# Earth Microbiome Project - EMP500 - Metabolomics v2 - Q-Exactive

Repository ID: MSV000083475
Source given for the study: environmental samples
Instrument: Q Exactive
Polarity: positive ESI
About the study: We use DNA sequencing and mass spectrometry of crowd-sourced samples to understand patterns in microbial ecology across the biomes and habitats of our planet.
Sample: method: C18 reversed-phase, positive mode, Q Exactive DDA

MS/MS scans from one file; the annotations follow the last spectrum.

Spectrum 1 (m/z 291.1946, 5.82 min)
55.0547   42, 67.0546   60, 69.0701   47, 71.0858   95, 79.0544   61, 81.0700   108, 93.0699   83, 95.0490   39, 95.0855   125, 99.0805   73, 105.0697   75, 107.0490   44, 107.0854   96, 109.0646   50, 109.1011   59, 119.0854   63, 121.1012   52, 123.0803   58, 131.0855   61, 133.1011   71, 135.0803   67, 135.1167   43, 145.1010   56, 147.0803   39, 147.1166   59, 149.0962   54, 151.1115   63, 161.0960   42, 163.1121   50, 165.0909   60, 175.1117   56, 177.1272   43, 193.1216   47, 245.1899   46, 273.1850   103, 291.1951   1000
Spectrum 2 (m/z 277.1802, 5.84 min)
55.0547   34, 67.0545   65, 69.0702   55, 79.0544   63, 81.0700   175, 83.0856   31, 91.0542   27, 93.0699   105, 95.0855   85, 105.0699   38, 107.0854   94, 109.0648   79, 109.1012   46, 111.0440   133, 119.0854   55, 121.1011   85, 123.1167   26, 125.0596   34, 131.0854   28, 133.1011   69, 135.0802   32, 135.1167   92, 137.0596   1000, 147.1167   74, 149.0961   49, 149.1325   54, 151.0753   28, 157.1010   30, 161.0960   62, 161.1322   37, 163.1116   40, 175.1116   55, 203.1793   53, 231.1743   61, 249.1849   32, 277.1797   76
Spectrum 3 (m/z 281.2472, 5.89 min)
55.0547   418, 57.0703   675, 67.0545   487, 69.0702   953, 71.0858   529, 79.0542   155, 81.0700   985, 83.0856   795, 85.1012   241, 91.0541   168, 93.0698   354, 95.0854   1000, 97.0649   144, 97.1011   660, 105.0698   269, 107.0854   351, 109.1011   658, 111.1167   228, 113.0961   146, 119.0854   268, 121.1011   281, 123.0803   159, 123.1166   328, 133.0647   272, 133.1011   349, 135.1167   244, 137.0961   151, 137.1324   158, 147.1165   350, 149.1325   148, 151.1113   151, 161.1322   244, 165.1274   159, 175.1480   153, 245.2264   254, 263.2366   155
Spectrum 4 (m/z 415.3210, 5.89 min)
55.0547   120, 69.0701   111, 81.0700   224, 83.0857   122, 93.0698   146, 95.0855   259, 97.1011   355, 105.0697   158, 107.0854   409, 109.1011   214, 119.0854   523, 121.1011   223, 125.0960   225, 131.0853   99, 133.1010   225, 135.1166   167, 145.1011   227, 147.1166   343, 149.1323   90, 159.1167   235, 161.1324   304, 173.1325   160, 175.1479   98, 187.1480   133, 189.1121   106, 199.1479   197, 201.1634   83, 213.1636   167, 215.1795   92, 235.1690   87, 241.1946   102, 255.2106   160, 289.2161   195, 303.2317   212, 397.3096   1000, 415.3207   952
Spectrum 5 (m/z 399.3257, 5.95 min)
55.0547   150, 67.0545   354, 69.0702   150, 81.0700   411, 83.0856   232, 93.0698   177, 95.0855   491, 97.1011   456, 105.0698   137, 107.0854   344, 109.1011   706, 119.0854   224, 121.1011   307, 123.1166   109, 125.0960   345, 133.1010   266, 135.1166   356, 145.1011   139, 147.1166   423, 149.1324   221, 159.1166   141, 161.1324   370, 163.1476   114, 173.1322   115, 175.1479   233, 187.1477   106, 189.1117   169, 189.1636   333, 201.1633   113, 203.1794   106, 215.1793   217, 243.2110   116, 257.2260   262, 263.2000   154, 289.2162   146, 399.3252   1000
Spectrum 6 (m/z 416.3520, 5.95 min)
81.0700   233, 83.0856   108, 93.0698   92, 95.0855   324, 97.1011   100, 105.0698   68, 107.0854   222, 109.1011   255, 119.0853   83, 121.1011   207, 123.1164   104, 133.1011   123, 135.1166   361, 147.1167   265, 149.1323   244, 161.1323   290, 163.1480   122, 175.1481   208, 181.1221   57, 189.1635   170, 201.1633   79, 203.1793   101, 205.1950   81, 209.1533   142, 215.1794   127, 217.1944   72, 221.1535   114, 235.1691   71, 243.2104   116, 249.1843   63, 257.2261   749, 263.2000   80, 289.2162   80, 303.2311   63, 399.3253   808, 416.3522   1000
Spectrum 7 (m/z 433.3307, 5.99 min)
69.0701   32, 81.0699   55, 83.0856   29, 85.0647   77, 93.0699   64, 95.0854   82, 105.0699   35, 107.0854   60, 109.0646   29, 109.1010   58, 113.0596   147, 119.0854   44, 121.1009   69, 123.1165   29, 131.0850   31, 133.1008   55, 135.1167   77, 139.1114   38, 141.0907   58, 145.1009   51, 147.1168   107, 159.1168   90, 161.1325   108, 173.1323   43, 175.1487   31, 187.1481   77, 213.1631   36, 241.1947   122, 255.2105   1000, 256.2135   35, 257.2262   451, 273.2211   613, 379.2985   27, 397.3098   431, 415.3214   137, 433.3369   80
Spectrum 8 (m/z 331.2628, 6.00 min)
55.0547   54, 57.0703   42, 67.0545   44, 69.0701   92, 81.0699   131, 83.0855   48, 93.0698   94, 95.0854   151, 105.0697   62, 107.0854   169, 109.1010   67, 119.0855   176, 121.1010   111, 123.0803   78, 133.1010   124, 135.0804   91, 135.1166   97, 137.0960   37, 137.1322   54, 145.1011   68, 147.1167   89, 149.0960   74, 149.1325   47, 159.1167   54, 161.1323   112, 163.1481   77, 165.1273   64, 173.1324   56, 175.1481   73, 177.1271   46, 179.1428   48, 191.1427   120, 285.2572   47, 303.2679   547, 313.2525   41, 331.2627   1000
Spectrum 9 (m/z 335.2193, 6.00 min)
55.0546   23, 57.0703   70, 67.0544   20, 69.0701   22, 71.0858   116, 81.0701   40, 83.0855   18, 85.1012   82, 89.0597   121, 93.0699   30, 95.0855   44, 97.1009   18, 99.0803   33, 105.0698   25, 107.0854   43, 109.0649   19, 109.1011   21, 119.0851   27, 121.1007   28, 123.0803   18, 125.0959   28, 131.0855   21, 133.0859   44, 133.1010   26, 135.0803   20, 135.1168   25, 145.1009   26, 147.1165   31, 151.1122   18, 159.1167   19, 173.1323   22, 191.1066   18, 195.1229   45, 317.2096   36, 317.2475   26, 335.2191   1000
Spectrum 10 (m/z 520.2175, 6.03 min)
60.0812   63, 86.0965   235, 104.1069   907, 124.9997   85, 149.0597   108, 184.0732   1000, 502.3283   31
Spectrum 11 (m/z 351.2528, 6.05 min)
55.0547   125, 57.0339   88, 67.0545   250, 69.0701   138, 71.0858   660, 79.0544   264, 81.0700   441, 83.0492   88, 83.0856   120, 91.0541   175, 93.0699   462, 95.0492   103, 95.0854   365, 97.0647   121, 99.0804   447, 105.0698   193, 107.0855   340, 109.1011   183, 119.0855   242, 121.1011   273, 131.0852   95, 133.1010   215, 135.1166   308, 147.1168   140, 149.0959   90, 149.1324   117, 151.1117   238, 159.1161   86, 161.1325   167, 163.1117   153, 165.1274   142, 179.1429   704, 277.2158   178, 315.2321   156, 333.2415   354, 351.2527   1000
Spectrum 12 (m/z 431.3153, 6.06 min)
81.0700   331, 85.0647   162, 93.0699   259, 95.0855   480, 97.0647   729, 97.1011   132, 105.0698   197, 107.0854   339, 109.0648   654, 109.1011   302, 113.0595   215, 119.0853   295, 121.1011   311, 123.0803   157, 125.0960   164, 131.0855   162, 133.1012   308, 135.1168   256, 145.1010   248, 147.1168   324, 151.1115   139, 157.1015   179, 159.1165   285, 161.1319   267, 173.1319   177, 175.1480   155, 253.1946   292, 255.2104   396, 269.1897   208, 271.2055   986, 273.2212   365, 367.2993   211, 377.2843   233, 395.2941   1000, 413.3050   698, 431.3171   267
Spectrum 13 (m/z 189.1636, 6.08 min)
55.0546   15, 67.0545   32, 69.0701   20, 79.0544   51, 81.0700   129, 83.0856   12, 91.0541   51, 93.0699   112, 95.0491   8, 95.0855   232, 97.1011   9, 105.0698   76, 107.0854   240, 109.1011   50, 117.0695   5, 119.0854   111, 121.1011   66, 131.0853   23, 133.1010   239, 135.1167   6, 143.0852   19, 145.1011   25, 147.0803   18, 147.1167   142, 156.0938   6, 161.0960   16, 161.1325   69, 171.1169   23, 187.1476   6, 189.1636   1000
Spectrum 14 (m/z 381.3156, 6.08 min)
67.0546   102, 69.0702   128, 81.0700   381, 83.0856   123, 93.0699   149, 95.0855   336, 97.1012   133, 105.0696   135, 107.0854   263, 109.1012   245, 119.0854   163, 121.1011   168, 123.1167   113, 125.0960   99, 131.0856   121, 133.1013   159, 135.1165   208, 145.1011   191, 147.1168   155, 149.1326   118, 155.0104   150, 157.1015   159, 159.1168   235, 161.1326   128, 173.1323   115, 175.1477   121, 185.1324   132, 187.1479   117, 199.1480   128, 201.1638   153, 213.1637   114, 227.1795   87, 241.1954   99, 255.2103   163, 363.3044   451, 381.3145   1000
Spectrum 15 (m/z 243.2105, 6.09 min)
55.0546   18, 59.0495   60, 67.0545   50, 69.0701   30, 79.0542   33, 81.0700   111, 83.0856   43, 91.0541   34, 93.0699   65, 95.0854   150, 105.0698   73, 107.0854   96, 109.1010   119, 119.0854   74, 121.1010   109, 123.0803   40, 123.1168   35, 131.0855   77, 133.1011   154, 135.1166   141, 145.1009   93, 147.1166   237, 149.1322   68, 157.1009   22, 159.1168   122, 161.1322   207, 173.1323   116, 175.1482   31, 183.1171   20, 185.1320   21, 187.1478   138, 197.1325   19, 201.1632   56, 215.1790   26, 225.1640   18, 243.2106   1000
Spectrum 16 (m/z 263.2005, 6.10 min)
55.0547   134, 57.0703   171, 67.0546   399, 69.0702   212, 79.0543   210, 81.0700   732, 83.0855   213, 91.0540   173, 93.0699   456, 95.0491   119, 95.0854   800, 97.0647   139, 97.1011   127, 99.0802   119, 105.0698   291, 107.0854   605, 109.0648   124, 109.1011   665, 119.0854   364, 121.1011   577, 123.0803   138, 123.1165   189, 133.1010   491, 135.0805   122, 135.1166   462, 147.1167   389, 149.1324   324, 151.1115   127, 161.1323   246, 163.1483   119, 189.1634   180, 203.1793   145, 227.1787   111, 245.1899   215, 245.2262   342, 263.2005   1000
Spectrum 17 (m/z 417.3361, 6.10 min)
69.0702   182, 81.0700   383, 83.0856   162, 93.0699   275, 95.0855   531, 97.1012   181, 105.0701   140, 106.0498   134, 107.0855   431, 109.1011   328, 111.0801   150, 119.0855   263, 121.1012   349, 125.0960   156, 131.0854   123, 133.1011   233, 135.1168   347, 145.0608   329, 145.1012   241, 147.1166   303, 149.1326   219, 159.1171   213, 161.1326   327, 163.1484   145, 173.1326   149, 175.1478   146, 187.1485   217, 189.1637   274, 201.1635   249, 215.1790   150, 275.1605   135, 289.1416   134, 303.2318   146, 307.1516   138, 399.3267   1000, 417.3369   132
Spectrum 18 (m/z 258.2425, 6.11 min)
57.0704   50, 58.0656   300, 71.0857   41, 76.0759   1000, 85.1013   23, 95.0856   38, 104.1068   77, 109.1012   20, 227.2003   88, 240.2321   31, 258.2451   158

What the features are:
1 (291.1946): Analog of FA 18:4; mass difference +13.9793, +O -H2. That gives C18H26O3 ([M+H]+). Most simply CH2 oxidized to a carbonyl, position undetermined. The link is tentative.
Annotated peaks: 55.0547 C4H7+ | 67.0546 C5H7+ | 69.0701 C5H9+ | 71.0858 C5H11+ | 79.0544 C6H7+ | 81.0700 C6H9+ | 93.0699 C7H9+ | 95.0490 C6H7O+ | 95.0855 C7H11+ | 99.0805 C6H11O+ | 105.0697 C8H9+ | 107.0490 C7H7O+ | 107.0854 C8H11+ | 109.0646 C7H9O+ | 109.1011 C8H13+ | 119.0854 C9H11+ | 123.0803 C8H11O+ | 131.0855 C10H11+ | 135.0803 C9H11O+ | 135.1167 C10H15+ | 147.0803 C10H11O+ | 147.1166 C11H15+ | 149.0962 C10H13O+ | 151.1115 C10H15O+ | 161.0960 C11H13O+ | 163.1121 C11H15O+ | 165.0909 C10H13O2+ | 175.1117 C12H15O+ | 177.1272 C12H17O+ | 193.1216 C12H17O2+ loss of C6H10O | 273.1850 C18H25O2+ loss of H2O | 291.1951 precursor
2 (277.1802): The ion is C17H25O3+.
Annotated peaks: 67.0545 C5H7+ | 69.0702 C5H9+ | 79.0544 C6H7+ | 81.0700 C6H9+ | 93.0699 C7H9+ | 95.0855 C7H11+ | 107.0854 C8H11+ | 109.0648 C7H9O+ | 109.1012 C8H13+ | 111.0440 C6H7O2+ | 119.0854 C9H11+ | 135.1167 C10H15+ | 137.0596 C8H9O2+ | 147.1167 C11H15+ | 149.0961 C10H13O+ | 149.1325 C11H17+ | 161.0960 C11H13O+ | 175.1116 C12H15O+ | 203.1793 C15H23+ loss of C2H2O3 | 231.1743 C16H23O+ loss of CH2O2 | 277.1797 precursor
3 (281.2472): The ion is C18H33O2+. Class: Fatty Acyls.
Annotated peaks: 55.0547 C4H7+ | 57.0703 C4H9+ | 67.0545 C5H7+ | 69.0702 C5H9+ | 71.0858 C5H11+ | 79.0542 C6H7+ | 81.0700 C6H9+ | 83.0856 C6H11+ | 85.1012 C6H13+ | 91.0541 C7H7+ | 93.0698 C7H9+ | 95.0854 C7H11+ | 97.0649 C6H9O+ | 97.1011 C7H13+ | 105.0698 C8H9+ | 107.0854 C8H11+ | 109.1011 C8H13+ | 111.1167 C8H15+ | 113.0961 C7H13O+ | 119.0854 C9H11+ | 123.0803 C8H11O+ | 123.1166 C9H15+ | 135.1167 C10H15+ | 137.0961 C9H13O+ | 137.1324 C10H17+ | 147.1165 C11H15+ | 149.1325 C11H17+ | 151.1113 C10H15O+ | 165.1274 C11H17O+ | 245.2264 C18H29+ loss of 2 H2O | 263.2366 C18H31O+ loss of H2O
4 (415.3210): The ion is C27H43O3+.
Annotated peaks: 55.0547 C4H7+ | 69.0701 C5H9+ | 81.0700 C6H9+ | 83.0857 C6H11+ | 93.0698 C7H9+ | 95.0855 C7H11+ | 97.1011 C7H13+ | 105.0697 C8H9+ | 107.0854 C8H11+ | 109.1011 C8H13+ | 119.0854 C9H11+ | 125.0960 C8H13O+ | 131.0853 C10H11+ | 135.1166 C10H15+ | 147.1166 C11H15+ | 149.1323 C11H17+ | 159.1167 C12H15+ | 161.1324 C12H17+ | 173.1325 C13H17+ | 175.1479 C13H19+ | 187.1480 C14H19+ | 199.1479 C15H19+ | 201.1634 C15H21+ | 213.1636 C16H21+ | 215.1795 C16H23+ | 235.1690 C15H23O2+ | 241.1946 C18H25+ | 255.2106 C19H27+ | 289.2161 C19H29O2+ | 303.2317 C20H31O2+ | 397.3096 C27H41O2+ loss of H2O | 415.3207 precursor
5 (399.3257): The ion is C27H43O2+. Class: Steroids and steroid derivatives. Possibly an in-source product of 6.
Annotated peaks: 55.0547 C4H7+ | 67.0545 C5H7+ | 69.0702 C5H9+ | 81.0700 C6H9+ | 83.0856 C6H11+ | 93.0698 C7H9+ | 95.0855 C7H11+ | 97.1011 C7H13+ | 105.0698 C8H9+ | 107.0854 C8H11+ | 109.1011 C8H13+ | 119.0854 C9H11+ | 123.1166 C9H15+ | 125.0960 C8H13O+ | 135.1166 C10H15+ | 147.1166 C11H15+ | 149.1324 C11H17+ | 159.1166 C12H15+ | 161.1324 C12H17+ | 163.1476 C12H19+ | 173.1322 C13H17+ | 175.1479 C13H19+ | 187.1477 C14H19+ | 189.1636 C14H21+ | 201.1633 C15H21+ | 203.1794 C15H23+ | 215.1793 C16H23+ | 243.2110 C18H27+ | 257.2260 C19H29+ | 263.2000 C17H27O2+ | 289.2162 C19H29O2+ | 399.3252 precursor
6 (416.3520): The ion is C27H46NO2+. Class: Steroids and steroid derivatives.
Annotated peaks: 81.0700 C6H9+ | 83.0856 C6H11+ | 93.0698 C7H9+ | 95.0855 C7H11+ | 97.1011 C7H13+ | 105.0698 C8H9+ | 107.0854 C8H11+ | 109.1011 C8H13+ | 119.0853 C9H11+ | 123.1164 C9H15+ | 135.1166 C10H15+ | 147.1167 C11H15+ | 149.1323 C11H17+ | 161.1323 C12H17+ | 163.1480 C12H19+ | 175.1481 C13H19+ | 181.1221 C11H17O2+ | 189.1635 C14H21+ | 201.1633 C15H21+ | 203.1793 C15H23+ | 205.1950 C15H25+ | 209.1533 C13H21O2+ | 215.1794 C16H23+ | 217.1944 C16H25+ | 221.1535 C14H21O2+ | 235.1691 C15H23O2+ | 243.2104 C18H27+ | 249.1843 C16H25O2+ | 257.2261 C19H29+ | 263.2000 C17H27O2+ | 289.2162 C19H29O2+ | 303.2311 C20H31O2+ | 399.3253 C27H43O2+ loss of NH3 | 416.3522 precursor
7 (433.3307): Ion C27H45O4+, likely [M+H]+ of C27H44O4; structure open.
Annotated peaks: 81.0699 C6H9+ | 85.0647 C5H9O+ | 93.0699 C7H9+ | 95.0854 C7H11+ | 107.0854 C8H11+ | 109.1010 C8H13+ | 113.0596 C6H9O2+ | 119.0854 C9H11+ | 135.1167 C10H15+ | 141.0907 C8H13O2+ | 147.1168 C11H15+ | 159.1168 C12H15+ | 161.1325 C12H17+ | 173.1323 C13H17+ | 187.1481 C14H19+ | 241.1947 C18H25+ | 255.2105 C19H27+ | 257.2262 C19H29+ | 273.2211 C19H29O+ | 397.3098 C27H41O2+ loss of 2 H2O | 415.3214 C27H43O3+ loss of H2O
8 (331.2628): The ion is C22H35O2+.
Annotated peaks: 55.0547 C4H7+ | 57.0703 C4H9+ | 67.0545 C5H7+ | 69.0701 C5H9+ | 81.0699 C6H9+ | 83.0855 C6H11+ | 93.0698 C7H9+ | 95.0854 C7H11+ | 105.0697 C8H9+ | 107.0854 C8H11+ | 109.1010 C8H13+ | 119.0855 C9H11+ | 123.0803 C8H11O+ | 135.0804 C9H11O+ | 135.1166 C10H15+ | 137.0960 C9H13O+ | 137.1322 C10H17+ | 147.1167 C11H15+ | 149.0960 C10H13O+ | 149.1325 C11H17+ | 159.1167 C12H15+ | 161.1323 C12H17+ | 163.1481 C12H19+ | 165.1273 C11H17O+ | 173.1324 C13H17+ | 175.1481 C13H19+ | 177.1271 C12H17O+ | 179.1428 C12H19O+ | 191.1427 C13H19O+ | 285.2572 C21H33+ loss of CH2O2 | 303.2679 C21H35O+ loss of CO | 313.2525 C22H33O+ loss of H2O | 331.2627 precursor
9 (335.2193): The ion is C18H32NaO4+. This ion alone may not settle the call.
Annotated peaks: 55.0546 C4H7+ | 57.0703 C4H9+ | 67.0544 C5H7+ | 69.0701 C5H9+ | 71.0858 C5H11+ | 81.0701 C6H9+ | 83.0855 C6H11+ | 85.1012 C6H13+ | 93.0699 C7H9+ | 95.0855 C7H11+ | 97.1009 C7H13+ | 99.0803 C6H11O+ | 105.0698 C8H9+ | 107.0854 C8H11+ | 109.0649 C7H9O+ | 109.1011 C8H13+ | 119.0851 C9H11+ | 123.0803 C8H11O+ | 125.0959 C8H13O+ | 131.0855 C10H11+ | 135.0803 C9H11O+ | 135.1168 C10H15+ | 147.1165 C11H15+ | 151.1122 C10H15O+ | 159.1167 C12H15+ | 173.1323 C13H17+ | 335.2191 precursor
10 (520.2175): The ion is best explained as C26H34NO10+.
Annotated peaks: 149.0597 C9H9O2+ | 184.0732 C9H12O4+•
11 (351.2528): The ion is C21H35O4+.
Annotated peaks: 55.0547 C4H7+ | 57.0339 C3H5O+ | 67.0545 C5H7+ | 69.0701 C5H9+ | 71.0858 C5H11+ | 79.0544 C6H7+ | 81.0700 C6H9+ | 83.0492 C5H7O+ | 83.0856 C6H11+ | 91.0541 C7H7+ | 93.0699 C7H9+ | 95.0492 C6H7O+ | 95.0854 C7H11+ | 97.0647 C6H9O+ | 99.0804 C6H11O+ | 105.0698 C8H9+ | 107.0855 C8H11+ | 109.1011 C8H13+ | 119.0855 C9H11+ | 131.0852 C10H11+ | 135.1166 C10H15+ | 147.1168 C11H15+ | 149.0959 C10H13O+ | 149.1324 C11H17+ | 151.1117 C10H15O+ | 159.1161 C12H15+ | 161.1325 C12H17+ | 163.1117 C11H15O+ | 165.1274 C11H17O+ | 179.1429 C12H19O+ | 277.2158 C18H29O2+ loss of C3H6O2 | 315.2321 C21H31O2+ loss of 2 H2O | 333.2415 C21H33O3+ loss of H2O | 351.2527 precursor
12 (431.3153): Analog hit: Deoxycholic acid | CC(CCC(=O)O)C1CCC2C3CCC4CC(O)CCC4(C)C3CC(O)C12C | [M+H-H2O]+ | delta +56.0262 | +C3H4O. That gives C27H43O4+. The scaffold is a hypothesis.
Annotated peaks: 81.0700 C6H9+ | 85.0647 C5H9O+ | 93.0699 C7H9+ | 95.0855 C7H11+ | 105.0698 C8H9+ | 107.0854 C8H11+ | 109.1011 C8H13+ | 119.0853 C9H11+ | 123.0803 C8H11O+ | 125.0960 C8H13O+ | 131.0855 C10H11+ | 135.1168 C10H15+ | 147.1168 C11H15+ | 151.1115 C10H15O+ | 157.1015 C12H13+ | 159.1165 C12H15+ | 161.1319 C12H17+ | 173.1319 C13H17+ | 175.1480 C13H19+ | 271.2055 C19H27O+ | 367.2993 C26H39O+ loss of CH2O2 + H2O | 377.2843 C27H37O+ loss of 3 H2O | 395.2941 C27H39O2+ loss of 2 H2O | 413.3050 C27H41O3+ loss of H2O | 431.3171 precursor
13 (189.1636): The ion is C14H21+.
Annotated peaks: 55.0546 C4H7+ | 67.0545 C5H7+ | 69.0701 C5H9+ | 79.0544 C6H7+ | 81.0700 C6H9+ | 83.0856 C6H11+ | 91.0541 C7H7+ loss of C7H14 | 93.0699 C7H9+ loss of C7H12 | 95.0855 C7H11+ loss of C7H10 | 105.0698 C8H9+ loss of C6H12 | 107.0854 C8H11+ loss of C6H10 | 109.1011 C8H13+ loss of C6H8 | 119.0854 C9H11+ loss of C5H10 | 131.0853 C10H11+ loss of C4H10 | 147.1167 C11H15+ loss of C3H6 | 161.1325 C12H17+ loss of C2H4 | 189.1636 precursor
14 (381.3156): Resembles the [M+H-H2O]+ spectrum of 22R-hydroxycholesterol (LMST01010086) (CC(C)CCC(O)C(C)C1CCC2C3CC=C4CC(O)CCC4(C)C3CCC12C, m/z 385.3465); the precursor differs by -H4. That gives C27H41O+. The link is tentative.
Annotated peaks: 67.0546 C5H7+ | 69.0702 C5H9+ | 81.0700 C6H9+ | 83.0856 C6H11+ | 93.0699 C7H9+ | 95.0855 C7H11+ | 97.1012 C7H13+ | 105.0696 C8H9+ | 107.0854 C8H11+ | 109.1012 C8H13+ | 119.0854 C9H11+ | 123.1167 C9H15+ | 131.0856 C10H11+ | 135.1165 C10H15+ | 147.1168 C11H15+ | 149.1326 C11H17+ | 157.1015 C12H13+ | 159.1168 C12H15+ | 161.1326 C12H17+ | 173.1323 C13H17+ | 175.1477 C13H19+ | 185.1324 C14H17+ | 187.1479 C14H19+ | 199.1480 C15H19+ | 201.1638 C15H21+ | 213.1637 C16H21+ | 227.1795 C17H23+ | 241.1954 C18H25+ | 255.2103 C19H27+ | 363.3044 C27H39+ loss of H2O | 381.3145 precursor
15 (243.2105): The ion is C18H27+.
Annotated peaks: 55.0546 C4H7+ | 67.0545 C5H7+ | 69.0701 C5H9+ | 79.0542 C6H7+ | 81.0700 C6H9+ | 83.0856 C6H11+ | 91.0541 C7H7+ | 93.0699 C7H9+ | 95.0854 C7H11+ | 105.0698 C8H9+ | 107.0854 C8H11+ | 109.1010 C8H13+ | 119.0854 C9H11+ | 123.1168 C9H15+ | 131.0855 C10H11+ | 135.1166 C10H15+ | 147.1166 C11H15+ loss of C7H12 | 149.1322 C11H17+ loss of C7H10 | 157.1009 C12H13+ loss of C6H14 | 159.1168 C12H15+ loss of C6H12 | 161.1322 C12H17+ loss of C6H10 | 173.1323 C13H17+ loss of C5H10 | 175.1482 C13H19+ loss of C5H8 | 185.1320 C14H17+ loss of C4H10 | 187.1478 C14H19+ loss of C4H8 | 201.1632 C15H21+ loss of C3H6 | 215.1790 C16H23+ loss of C2H4 | 243.2106 precursor
16 (263.2005): Level 3: related to the [M+H]+ ion of b-Caryophyllene oxide, C=C1CCC2OC2(C)CCC2C1CC2(C)C, with +C2H2O (+42.0106 Da). Formula C17H26O2, [M+H]+. Reads as an acetyl group added. The link is tentative.
Annotated peaks: 55.0547 C4H7+ | 57.0703 C4H9+ | 67.0546 C5H7+ | 69.0702 C5H9+ | 79.0543 C6H7+ | 81.0700 C6H9+ | 83.0855 C6H11+ | 91.0540 C7H7+ | 93.0699 C7H9+ | 95.0491 C6H7O+ | 95.0854 C7H11+ | 97.0647 C6H9O+ | 97.1011 C7H13+ | 99.0802 C6H11O+ | 105.0698 C8H9+ | 107.0854 C8H11+ | 109.0648 C7H9O+ | 109.1011 C8H13+ | 119.0854 C9H11+ | 123.0803 C8H11O+ | 123.1165 C9H15+ | 135.0805 C9H11O+ | 135.1166 C10H15+ | 147.1167 C11H15+ | 149.1324 C11H17+ | 151.1115 C10H15O+ | 161.1323 C12H17+ | 163.1483 C12H19+ | 203.1793 C15H23+ loss of C2H4O2 | 245.1899 C17H25O+ loss of H2O | 263.2005 precursor
17 (417.3361): The ion is C27H45O3+.
Annotated peaks: 69.0702 C5H9+ | 81.0700 C6H9+ | 83.0856 C6H11+ | 93.0699 C7H9+ | 95.0855 C7H11+ | 97.1012 C7H13+ | 105.0701 C8H9+ | 107.0855 C8H11+ | 109.1011 C8H13+ | 111.0801 C7H11O+ | 119.0855 C9H11+ | 125.0960 C8H13O+ | 131.0854 C10H11+ | 135.1168 C10H15+ | 147.1166 C11H15+ | 149.1326 C11H17+ | 159.1171 C12H15+ | 161.1326 C12H17+ | 163.1484 C12H19+ | 173.1326 C13H17+ | 175.1478 C13H19+ | 187.1485 C14H19+ | 189.1637 C14H21+ | 201.1635 C15H21+ | 215.1790 C16H23+ | 303.2318 C20H31O2+ | 399.3267 C27H43O2+ loss of H2O | 417.3369 precursor
18 (258.2425): Ion C15H32NO2+, likely [M+H]+ of C15H31NO2; structure open. Class: Fatty Acyls.
Chance of each structure for C15H31NO2 [M+H]+: Lauric isopropanolamide, CCCCCCCCCCCC(=O)NCC(C)O: 0.30 | N-(3-hydroxypropyl)dodecanamide, CCCCCCCCCCCC(=O)NCCCO: 0.03 | something else: 0.67
Annotated peaks: 57.0704 C4H9+ | 58.0656 C3H8N+ | 71.0857 C5H11+ | 76.0759 C3H10NO+ | 104.1068 C5H14NO+ | 227.2003 C14H27O2+ loss of CH5N | 258.2451 precursor
